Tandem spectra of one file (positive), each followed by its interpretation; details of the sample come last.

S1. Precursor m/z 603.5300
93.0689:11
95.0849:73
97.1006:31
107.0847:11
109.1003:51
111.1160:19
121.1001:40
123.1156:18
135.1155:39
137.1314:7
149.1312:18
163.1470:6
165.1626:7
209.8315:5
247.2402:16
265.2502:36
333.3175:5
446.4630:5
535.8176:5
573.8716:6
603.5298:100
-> C39H71O4+; most likely C39H72O5 as [M+H-H2O]+. No structure assigned. Class: Glycerolipids. (p = 0.95). Elutes at 76.7 min.
Peak formulas, by exact mass: 93.0689: C7H9+ | 95.0849: C7H11+ | 97.1006: C7H13+ | 107.0847: C8H11+ | 109.1003: C8H13+ | 111.1160: C8H15+ | 121.1001: C9H13+ | 123.1156: C9H15+ | 135.1155: C10H15+ | 137.1314: C10H17+ | 149.1312: C11H17+ | 163.1470: C12H19+ | 165.1626: C12H21+ | 247.2402: C18H31+ | 265.2502: C18H33O+ | 603.5298: C39H71O4+ (precursor)

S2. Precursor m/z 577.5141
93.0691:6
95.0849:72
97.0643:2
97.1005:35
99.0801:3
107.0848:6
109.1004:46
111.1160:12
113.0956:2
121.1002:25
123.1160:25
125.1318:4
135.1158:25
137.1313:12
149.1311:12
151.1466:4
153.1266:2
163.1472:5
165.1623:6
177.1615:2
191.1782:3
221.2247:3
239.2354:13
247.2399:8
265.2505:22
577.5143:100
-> Composition C37H69O4+; not identified further. (p = 1.00). Elutes at 76.2 min.
Peak formulas, by exact mass: 93.0691: C7H9+ | 95.0849: C7H11+ | 97.1005: C7H13+ | 99.0801: C6H11O+ | 107.0848: C8H11+ | 109.1004: C8H13+ | 111.1160: C8H15+ | 121.1002: C9H13+ | 123.1160: C9H15+ | 125.1318: C9H17+ | 135.1158: C10H15+ | 137.1313: C10H17+ | 149.1311: C11H17+ | 151.1466: C11H19+ | 163.1472: C12H19+ | 165.1623: C12H21+ | 191.1782: C14H23+ | 221.2247: C16H29+ | 239.2354: C16H31O+ | 247.2399: C18H31+ | 265.2505: C18H33O+ | 577.5143: C37H69O4+ (precursor)

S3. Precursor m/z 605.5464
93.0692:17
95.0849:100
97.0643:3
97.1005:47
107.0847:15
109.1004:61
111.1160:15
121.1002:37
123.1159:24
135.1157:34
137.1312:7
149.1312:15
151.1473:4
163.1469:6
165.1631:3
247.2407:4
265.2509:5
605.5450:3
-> Composition C39H73O4+; not identified further. (p = 1.00). Elutes at 75.7 min.
Peak formulas, by exact mass: 93.0692: C7H9+ | 95.0849: C7H11+ | 97.1005: C7H13+ | 107.0847: C8H11+ | 109.1004: C8H13+ | 111.1160: C8H15+ | 121.1002: C9H13+ | 123.1159: C9H15+ | 135.1157: C10H15+ | 137.1312: C10H17+ | 149.1312: C11H17+ | 151.1473: C11H19+ | 163.1469: C12H19+ | 265.2509: C18H33O+ | 605.5450: C39H73O4+ (precursor)

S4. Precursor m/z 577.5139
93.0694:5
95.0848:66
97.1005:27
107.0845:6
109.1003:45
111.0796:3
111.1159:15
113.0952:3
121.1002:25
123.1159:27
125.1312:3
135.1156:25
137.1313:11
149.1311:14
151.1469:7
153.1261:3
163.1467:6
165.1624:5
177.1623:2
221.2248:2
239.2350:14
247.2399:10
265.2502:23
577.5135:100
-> Composition C37H69O4+; not identified further. (p = 1.00). Elutes at 78.3 min.
Peak formulas, by exact mass: 93.0694: C7H9+ | 95.0848: C7H11+ | 97.1005: C7H13+ | 107.0845: C8H11+ | 109.1003: C8H13+ | 111.1159: C8H15+ | 113.0952: C7H13O+ | 121.1002: C9H13+ | 123.1159: C9H15+ | 125.1312: C9H17+ | 135.1156: C10H15+ | 137.1313: C10H17+ | 149.1311: C11H17+ | 151.1469: C11H19+ | 163.1467: C12H19+ | 165.1624: C12H21+ | 239.2350: C16H31O+ | 247.2399: C18H31+ | 265.2502: C18H33O+ | 577.5135: C37H69O4+ (precursor)

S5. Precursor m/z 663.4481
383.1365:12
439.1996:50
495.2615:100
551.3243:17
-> Level 2: Tris(2,4-di-tert-butylphenyl)phosphate | C42H63O4P | [M+H]+ | CC(C)(C)c1ccc(OP(=O)(Oc2ccc(C(C)(C)C)cc2C(C)(C)C)Oc2ccc(C(C)(C)C)cc2C(C)(C)C)c(C(C)(C)C)c1. Elutes at 77.1 min.
Peak formulas, by exact mass: 383.1365: C22H24O4P+ | 439.1996: C26H32O4P+ | 495.2615: C30H40O4P+ | 551.3243: C34H48O4P+

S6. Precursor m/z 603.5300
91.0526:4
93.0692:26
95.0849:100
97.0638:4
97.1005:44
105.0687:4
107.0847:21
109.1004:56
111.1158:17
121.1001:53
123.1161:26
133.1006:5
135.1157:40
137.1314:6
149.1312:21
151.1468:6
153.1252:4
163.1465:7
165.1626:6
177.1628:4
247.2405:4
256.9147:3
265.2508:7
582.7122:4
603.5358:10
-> C39H71O4+; most likely C39H72O5 as [M+H-H2O]+. No structure assigned. (p = 0.94). Elutes at 77.7 min.
Peak formulas, by exact mass: 93.0692: C7H9+ | 95.0849: C7H11+ | 97.1005: C7H13+ | 105.0687: C8H9+ | 107.0847: C8H11+ | 109.1004: C8H13+ | 111.1158: C8H15+ | 121.1001: C9H13+ | 123.1161: C9H15+ | 133.1006: C10H13+ | 135.1157: C10H15+ | 137.1314: C10H17+ | 149.1312: C11H17+ | 151.1468: C11H19+ | 163.1465: C12H19+ | 165.1626: C12H21+ | 177.1628: C13H21+ | 247.2405: C18H31+ | 265.2508: C18H33O+ | 603.5358: C39H71O4+ (precursor)

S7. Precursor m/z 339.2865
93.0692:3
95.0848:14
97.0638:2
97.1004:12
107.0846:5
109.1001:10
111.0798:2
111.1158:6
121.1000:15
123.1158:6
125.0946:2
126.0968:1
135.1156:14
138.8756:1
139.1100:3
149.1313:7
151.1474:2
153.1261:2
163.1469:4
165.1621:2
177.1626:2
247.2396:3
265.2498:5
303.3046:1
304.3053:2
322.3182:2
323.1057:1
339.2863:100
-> Composition C21H39O3+; not identified further. (p = 1.00). Elutes at 78.5 min.
Peak formulas, by exact mass: 93.0692: C7H9+ | 95.0848: C7H11+ | 97.0638: C6H9O+ | 97.1004: C7H13+ | 107.0846: C8H11+ | 109.1001: C8H13+ | 111.0798: C7H11O+ | 111.1158: C8H15+ | 121.1000: C9H13+ | 123.1158: C9H15+ | 125.0946: C8H13O+ | 135.1156: C10H15+ | 139.1100: C9H15O+ | 149.1313: C11H17+ | 151.1474: C11H19+ | 153.1261: C10H17O+ | 163.1469: C12H19+ | 165.1621: C12H21+ | 177.1626: C13H21+ | 247.2396: C18H31+ | 265.2498: C18H33O+ | 339.2863: C21H39O3+ (precursor)

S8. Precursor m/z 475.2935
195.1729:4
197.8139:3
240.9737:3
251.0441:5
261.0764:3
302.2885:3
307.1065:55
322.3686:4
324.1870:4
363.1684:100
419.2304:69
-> C28H44O4P+; most likely C28H43O4P as [M+H]+. No structure assigned. (p = 0.98). Elutes at 75.6 min.
Candidates for C28H43O4P [M+H]+, with the chance of each: bis(2,4-ditert-butylphenyl) hydrogen phosphate, CC(C)(C)c1ccc(OP(=O)(O)Oc2ccc(C(C)(C)C)cc2C(C)(C)C)c(C(C)(C)C)c1 35% | not listed 65%
Peak formulas, by exact mass: 251.0441: C12H12O4P+ | 307.1065: C16H20O4P+ | 363.1684: C20H28O4P+ | 419.2304: C24H36O4P+

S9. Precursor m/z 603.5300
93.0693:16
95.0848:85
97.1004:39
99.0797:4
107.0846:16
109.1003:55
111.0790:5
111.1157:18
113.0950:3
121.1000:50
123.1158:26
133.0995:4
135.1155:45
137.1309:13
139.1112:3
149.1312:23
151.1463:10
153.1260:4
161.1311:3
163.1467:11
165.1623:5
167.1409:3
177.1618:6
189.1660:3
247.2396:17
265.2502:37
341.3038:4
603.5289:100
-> C39H71O4+; most likely C39H72O5 as [M+H-H2O]+. No structure assigned. (p = 0.96). Elutes at 75.6 min.
Peak formulas, by exact mass: 93.0693: C7H9+ | 95.0848: C7H11+ | 97.1004: C7H13+ | 99.0797: C6H11O+ | 107.0846: C8H11+ | 109.1003: C8H13+ | 111.0790: C7H11O+ | 111.1157: C8H15+ | 121.1000: C9H13+ | 123.1158: C9H15+ | 133.0995: C10H13+ | 135.1155: C10H15+ | 137.1309: C10H17+ | 149.1312: C11H17+ | 151.1463: C11H19+ | 153.1260: C10H17O+ | 163.1467: C12H19+ | 165.1623: C12H21+ | 177.1618: C13H21+ | 247.2396: C18H31+ | 265.2502: C18H33O+ | 603.5289: C39H71O4+ (precursor)

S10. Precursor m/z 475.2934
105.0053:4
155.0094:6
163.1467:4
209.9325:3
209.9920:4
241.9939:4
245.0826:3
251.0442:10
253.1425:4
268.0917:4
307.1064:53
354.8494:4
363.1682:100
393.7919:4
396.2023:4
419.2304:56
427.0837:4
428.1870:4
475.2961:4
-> C28H44O4P+; most likely C28H43O4P as [M+H]+. No structure assigned. (p = 0.97). Elutes at 78.7 min.
Candidates for C28H43O4P [M+H]+, with the chance of each: bis(2,4-ditert-butylphenyl) hydrogen phosphate, CC(C)(C)c1ccc(OP(=O)(O)Oc2ccc(C(C)(C)C)cc2C(C)(C)C)c(C(C)(C)C)c1 35% | not listed 65%
Peak formulas, by exact mass: 251.0442: C12H12O4P+ | 307.1064: C16H20O4P+ | 363.1682: C20H28O4P+ | 419.2304: C24H36O4P+ | 475.2961: C28H44O4P+ (precursor)

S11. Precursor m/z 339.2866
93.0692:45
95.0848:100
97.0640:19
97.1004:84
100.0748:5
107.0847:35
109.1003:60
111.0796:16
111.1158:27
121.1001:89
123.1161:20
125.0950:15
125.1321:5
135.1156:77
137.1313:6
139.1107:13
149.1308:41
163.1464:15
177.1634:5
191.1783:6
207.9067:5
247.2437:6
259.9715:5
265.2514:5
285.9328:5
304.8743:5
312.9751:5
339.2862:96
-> Composition C21H39O3+; not identified further. Possibly formed in the source. (p = 1.00). Elutes at 76.4 min.
Peak formulas, by exact mass: 93.0692: C7H9+ | 95.0848: C7H11+ | 97.0640: C6H9O+ | 97.1004: C7H13+ | 107.0847: C8H11+ | 109.1003: C8H13+ | 111.0796: C7H11O+ | 111.1158: C8H15+ | 121.1001: C9H13+ | 123.1161: C9H15+ | 125.0950: C8H13O+ | 125.1321: C9H17+ | 135.1156: C10H15+ | 137.1313: C10H17+ | 139.1107: C9H15O+ | 149.1308: C11H17+ | 163.1464: C12H19+ | 191.1783: C14H23+ | 265.2514: C18H33O+ | 339.2862: C21H39O3+ (precursor)

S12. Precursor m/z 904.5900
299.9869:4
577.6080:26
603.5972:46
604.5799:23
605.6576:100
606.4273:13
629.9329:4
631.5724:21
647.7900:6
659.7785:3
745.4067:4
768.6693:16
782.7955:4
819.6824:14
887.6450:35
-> No confident match or formula. Elutes at 75.8 min.

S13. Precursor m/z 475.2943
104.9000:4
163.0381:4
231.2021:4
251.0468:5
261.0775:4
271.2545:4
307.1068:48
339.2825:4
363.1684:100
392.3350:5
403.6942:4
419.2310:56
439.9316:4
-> C28H44O4P+; most likely C28H43O4P as [M+H]+. No structure assigned. (p = 0.97). Elutes at 77.7 min.
Candidates for C28H43O4P [M+H]+, with the chance of each: bis(2,4-ditert-butylphenyl) hydrogen phosphate, CC(C)(C)c1ccc(OP(=O)(O)Oc2ccc(C(C)(C)C)cc2C(C)(C)C)c(C(C)(C)C)c1 35% | not listed 65%
Peak formulas, by exact mass: 307.1068: C16H20O4P+ | 363.1684: C20H28O4P+ | 419.2310: C24H36O4P+

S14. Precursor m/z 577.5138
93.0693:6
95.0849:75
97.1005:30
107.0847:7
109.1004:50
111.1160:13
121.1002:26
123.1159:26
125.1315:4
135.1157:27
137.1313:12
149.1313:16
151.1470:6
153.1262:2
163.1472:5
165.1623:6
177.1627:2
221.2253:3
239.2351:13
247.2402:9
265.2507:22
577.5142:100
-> Composition C37H69O4+; not identified further. (p = 1.00). Elutes at 77.3 min.
Peak formulas, by exact mass: 93.0693: C7H9+ | 95.0849: C7H11+ | 97.1005: C7H13+ | 107.0847: C8H11+ | 109.1004: C8H13+ | 111.1160: C8H15+ | 121.1002: C9H13+ | 123.1159: C9H15+ | 125.1315: C9H17+ | 135.1157: C10H15+ | 137.1313: C10H17+ | 149.1313: C11H17+ | 151.1470: C11H19+ | 163.1472: C12H19+ | 165.1623: C12H21+ | 221.2253: C16H29+ | 239.2351: C16H31O+ | 247.2402: C18H31+ | 265.2507: C18H33O+ | 577.5142: C37H69O4+ (precursor)

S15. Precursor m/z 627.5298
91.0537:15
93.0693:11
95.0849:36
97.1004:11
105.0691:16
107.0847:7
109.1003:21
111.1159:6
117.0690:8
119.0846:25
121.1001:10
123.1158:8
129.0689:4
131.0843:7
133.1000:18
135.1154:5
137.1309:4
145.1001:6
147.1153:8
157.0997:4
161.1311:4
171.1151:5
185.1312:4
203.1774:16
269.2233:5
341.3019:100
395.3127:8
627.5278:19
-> C41H71O4+; most likely C41H72O5 as [M+H-H2O]+. No structure assigned. Class: Glycerolipids. (p = 0.95). Elutes at 76.4 min.
Peak formulas, by exact mass: 91.0537: C7H7+ | 93.0693: C7H9+ | 95.0849: C7H11+ | 97.1004: C7H13+ | 105.0691: C8H9+ | 107.0847: C8H11+ | 109.1003: C8H13+ | 111.1159: C8H15+ | 117.0690: C9H9+ | 119.0846: C9H11+ | 121.1001: C9H13+ | 123.1158: C9H15+ | 129.0689: C10H9+ | 131.0843: C10H11+ | 133.1000: C10H13+ | 135.1154: C10H15+ | 137.1309: C10H17+ | 145.1001: C11H13+ | 147.1153: C11H15+ | 157.0997: C12H13+ | 171.1151: C13H15+ | 185.1312: C14H17+ | 203.1774: C15H23+ | 269.2233: C20H29+ | 341.3019: C21H41O3+ | 395.3127: C24H43O4+ | 627.5278: C41H71O4+ (precursor)

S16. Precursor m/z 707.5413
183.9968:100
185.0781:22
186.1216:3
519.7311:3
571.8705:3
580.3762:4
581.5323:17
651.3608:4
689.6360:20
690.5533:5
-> Not annotated. Elutes at 77.6 min.

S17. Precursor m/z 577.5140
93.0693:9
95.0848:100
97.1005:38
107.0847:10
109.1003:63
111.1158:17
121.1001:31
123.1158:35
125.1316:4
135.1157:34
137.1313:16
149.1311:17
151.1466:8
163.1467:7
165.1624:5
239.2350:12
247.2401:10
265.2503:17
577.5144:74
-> Composition C37H69O4+; not identified further. Class: Glycerolipids. (p = 1.00). Elutes at 75.2 min.
Peak formulas, by exact mass: 93.0693: C7H9+ | 95.0848: C7H11+ | 97.1005: C7H13+ | 107.0847: C8H11+ | 109.1003: C8H13+ | 111.1158: C8H15+ | 121.1001: C9H13+ | 123.1158: C9H15+ | 125.1316: C9H17+ | 135.1157: C10H15+ | 137.1313: C10H17+ | 149.1311: C11H17+ | 151.1466: C11H19+ | 163.1467: C12H19+ | 165.1624: C12H21+ | 239.2350: C16H31O+ | 247.2401: C18H31+ | 265.2503: C18H33O+ | 577.5144: C37H69O4+ (precursor)

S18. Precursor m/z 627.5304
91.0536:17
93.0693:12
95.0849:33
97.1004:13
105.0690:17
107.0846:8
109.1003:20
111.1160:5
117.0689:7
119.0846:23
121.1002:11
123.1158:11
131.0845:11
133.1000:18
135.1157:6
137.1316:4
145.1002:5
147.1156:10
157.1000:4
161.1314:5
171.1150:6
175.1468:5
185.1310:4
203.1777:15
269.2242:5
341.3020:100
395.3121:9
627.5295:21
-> C41H71O4+; most likely C41H72O5 as [M+H-H2O]+. No structure assigned. (p = 0.95). Elutes at 77.4 min.
Peak formulas, by exact mass: 91.0536: C7H7+ | 93.0693: C7H9+ | 95.0849: C7H11+ | 97.1004: C7H13+ | 105.0690: C8H9+ | 107.0846: C8H11+ | 109.1003: C8H13+ | 111.1160: C8H15+ | 117.0689: C9H9+ | 119.0846: C9H11+ | 121.1002: C9H13+ | 123.1158: C9H15+ | 131.0845: C10H11+ | 133.1000: C10H13+ | 135.1157: C10H15+ | 137.1316: C10H17+ | 145.1002: C11H13+ | 147.1156: C11H15+ | 157.1000: C12H13+ | 161.1314: C12H17+ | 171.1150: C13H15+ | 175.1468: C13H19+ | 185.1310: C14H17+ | 203.1777: C15H23+ | 269.2242: C20H29+ | 341.3020: C21H41O3+ | 395.3121: C24H43O4+ | 627.5295: C41H71O4+ (precursor)

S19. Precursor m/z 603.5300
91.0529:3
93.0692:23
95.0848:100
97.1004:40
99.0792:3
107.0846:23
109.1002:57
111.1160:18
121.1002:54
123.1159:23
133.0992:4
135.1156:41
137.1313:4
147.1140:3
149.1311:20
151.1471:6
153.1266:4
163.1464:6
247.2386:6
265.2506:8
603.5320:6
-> C39H71O4+; most likely C39H72O5 as [M+H-H2O]+. No structure assigned. Class: Glycerolipids. (p = 0.94). Elutes at 78.7 min.
Peak formulas, by exact mass: 93.0692: C7H9+ | 95.0848: C7H11+ | 97.1004: C7H13+ | 107.0846: C8H11+ | 109.1002: C8H13+ | 111.1160: C8H15+ | 121.1002: C9H13+ | 123.1159: C9H15+ | 135.1156: C10H15+ | 137.1313: C10H17+ | 149.1311: C11H17+ | 151.1471: C11H19+ | 153.1266: C10H17O+ | 163.1464: C12H19+ | 265.2506: C18H33O+ | 603.5320: C39H71O4+ (precursor)

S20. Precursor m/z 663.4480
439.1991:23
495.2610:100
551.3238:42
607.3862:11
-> Putatively Tris(2,4-di-tert-butylphenyl)phosphate (C42H63O4P, [M+H]+): CC(C)(C)c1ccc(OP(=O)(Oc2ccc(C(C)(C)C)cc2C(C)(C)C)Oc2ccc(C(C)(C)C)cc2C(C)(C)C)c(C(C)(C)C)c1. Elutes at 76.1 min.
Peak formulas, by exact mass: 439.1991: C26H32O4P+ | 495.2610: C30H40O4P+ | 551.3238: C34H48O4P+ | 607.3862: C38H56O4P+

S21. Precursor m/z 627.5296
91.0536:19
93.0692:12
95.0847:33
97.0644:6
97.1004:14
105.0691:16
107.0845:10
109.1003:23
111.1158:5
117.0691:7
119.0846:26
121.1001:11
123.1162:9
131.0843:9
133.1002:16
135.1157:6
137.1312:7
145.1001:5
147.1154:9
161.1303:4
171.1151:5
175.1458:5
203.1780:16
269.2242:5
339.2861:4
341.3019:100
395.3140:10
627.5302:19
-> C41H71O4+; most likely C41H72O5 as [M+H-H2O]+. No structure assigned. Class: Glycerolipids. (p = 0.95). Elutes at 75.3 min.
Peak formulas, by exact mass: 91.0536: C7H7+ | 93.0692: C7H9+ | 95.0847: C7H11+ | 97.0644: C6H9O+ | 97.1004: C7H13+ | 105.0691: C8H9+ | 107.0845: C8H11+ | 109.1003: C8H13+ | 111.1158: C8H15+ | 117.0691: C9H9+ | 119.0846: C9H11+ | 121.1001: C9H13+ | 123.1162: C9H15+ | 131.0843: C10H11+ | 133.1002: C10H13+ | 135.1157: C10H15+ | 137.1312: C10H17+ | 145.1001: C11H13+ | 147.1154: C11H15+ | 161.1303: C12H17+ | 171.1151: C13H15+ | 175.1458: C13H19+ | 203.1780: C15H23+ | 269.2242: C20H29+ | 341.3019: C21H41O3+ | 395.3140: C24H43O4+ | 627.5302: C41H71O4+ (precursor)

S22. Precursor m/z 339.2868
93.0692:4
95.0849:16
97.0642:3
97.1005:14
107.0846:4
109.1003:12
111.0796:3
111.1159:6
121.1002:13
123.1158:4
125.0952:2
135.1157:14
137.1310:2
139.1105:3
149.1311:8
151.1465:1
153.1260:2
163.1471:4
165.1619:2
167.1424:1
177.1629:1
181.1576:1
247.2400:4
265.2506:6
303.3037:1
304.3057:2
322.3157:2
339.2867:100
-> Composition C21H39O3+; not identified further. Possibly formed in the source. (p = 1.00). Elutes at 77.5 min.
Peak formulas, by exact mass: 93.0692: C7H9+ | 95.0849: C7H11+ | 97.0642: C6H9O+ | 97.1005: C7H13+ | 107.0846: C8H11+ | 109.1003: C8H13+ | 111.0796: C7H11O+ | 111.1159: C8H15+ | 121.1002: C9H13+ | 123.1158: C9H15+ | 125.0952: C8H13O+ | 135.1157: C10H15+ | 137.1310: C10H17+ | 139.1105: C9H15O+ | 149.1311: C11H17+ | 151.1465: C11H19+ | 153.1260: C10H17O+ | 163.1471: C12H19+ | 165.1619: C12H21+ | 167.1424: C11H19O+ | 177.1629: C13H21+ | 181.1576: C12H21O+ | 247.2400: C18H31+ | 265.2506: C18H33O+ | 339.2867: C21H39O3+ (precursor)

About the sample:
Sample origin: Homo sapiens
Instrument: LTQ Orbitrap Velos
Preparation in this study: Lipids extracted from infected cells; LC-MS on LTQ Orbitrap Velos in positive ionization mode.
Study design: Lipidomics of human 2B4 cells mock-infected or infected with icSARS-CoV or the icSARS-CoV delta ORF6 mutant at MOI 5. Cells were harvested over a time course from 0 to 72 h post-infection, with replicates per group.
Time: 72 h post-infection
Dose: MOI 5
Material: cells
Treatment: icSARS-CoV delta ORF6 mutant infection
Strain: 2B4
Method: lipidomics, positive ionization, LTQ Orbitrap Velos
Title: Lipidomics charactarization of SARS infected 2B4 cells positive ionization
